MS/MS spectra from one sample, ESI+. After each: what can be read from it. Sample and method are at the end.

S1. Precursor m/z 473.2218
227.1033 / 20.6 C10H15N2O4+; 215.1385 / 18.4 C10H19N2O3+; 199.1074 / 21.0 C9H15N2O3+; 189.0869 / 40.4 C7H13N2O4+; 129.1024 / 13.7 C6H13N2O+
116.0704 / 20.6 C5H10NO2+; 86.0965 / 58.0 C5H12N+; 84.0808 / 19.5 C5H10N+; 72.0810 / 33.6 C4H10N+; 70.0654 / 100.0 C4H8N+
Interpretation: Likely formula C20H32N4O9 ([M+H]+, ion C20H33N4O9+). Retention time: 51 s.
Ranked candidates for C20H32N4O9 [M+H]+: CC(C)C(NC(=O)C(CCC(=O)O)NC(=O)C(CCC(=O)O)NC(=O)C1CCCN1)C(=O)O (in silico): 0.12 | none of these: 0.88

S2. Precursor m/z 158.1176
158.1175 / 100.0 precursor; 140.1068 / 41.3 C8H14NO+ loss of H2O; 128.9506 / 15.2; 125.0024 / 24.8; 98.0964 / 94.2 C6H12N+ loss of C2H4O2
87.0679 / 43.3; 86.0601 / 50.7 C4H8NO+ loss of C4H8O; 72.0810 / 15.9 C4H10N+ loss of C4H6O2; 71.0494 / 20.8 C4H7O+ loss of C4H9NO; 70.0654 / 25.8 C4H8N+ loss of C4H8O2
Interpretation: Likely formula C8H15NO2 ([M+H]+, ion C8H16NO2+). Retention time: 51 s.

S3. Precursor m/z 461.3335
232.1738 / 9.5; 231.1704 / 77.1 C11H23N2O3+; 185.1649 / 8.6 C10H21N2O+; 132.1019 / 11.4 C6H14NO2+; 116.0706 / 5.2 C5H10NO2+
86.0966 / 54.3 C5H12N+; 73.0844 / 4.6; 72.0811 / 100.0 C4H10N+; 70.0656 / 3.4; 55.0548 / 3.7
Interpretation: Composition C22H45N4O6+; not identified further. Likely class: Carboxylic acids and derivatives. Retention time: 55 s.

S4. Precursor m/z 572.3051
313.1500 / 13.3; 226.1188 / 14.6 C10H16N3O3+; 185.0921 / 10.7 C8H13N2O3+; 157.0974 / 21.9 C7H13N2O2+; 147.0764 / 28.8 C5H11N2O3+
130.0498 / 15.1 C5H8NO3+; 101.0710 / 100.0 C4H9N2O+; 86.0965 / 12.4 C5H12N+; 84.0445 / 35.7 C4H6NO+; 70.0655 / 38.1 C4H8N+
Interpretation: Likely formula C24H41N7O9 ([M+H]+, ion C24H42N7O9+). Likely class: Polypeptides. Retention time: 59 s.

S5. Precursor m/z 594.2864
594.2855 / 100.0 precursor; 466.2255 / 9.6; 420.2213 / 32.3; 390.2115 / 19.8; 353.1447 / 17.8
323.1325 / 21.5; 188.0707 / 47.1 C11H10NO2+; 116.0706 / 18.8 C5H10NO2+; 86.0966 / 10.9 C5H12N+; 70.0656 / 23.7 C4H8N+
Interpretation: Likely formula C24H41N7O9 ([M+Na]+, ion C24H41N7NaO9+). This ion alone may not settle the call. Retention time: 60 s.

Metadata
Sample origin: Mus musculus
Instrument: Q Exactive
Study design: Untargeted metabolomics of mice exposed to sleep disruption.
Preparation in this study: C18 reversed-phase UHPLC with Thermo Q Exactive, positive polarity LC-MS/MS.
Strain: C57BL/6N
Treatment: sleep disruption (group not specified)
Method: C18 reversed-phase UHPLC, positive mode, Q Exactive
Data set: ONR MouseStudy
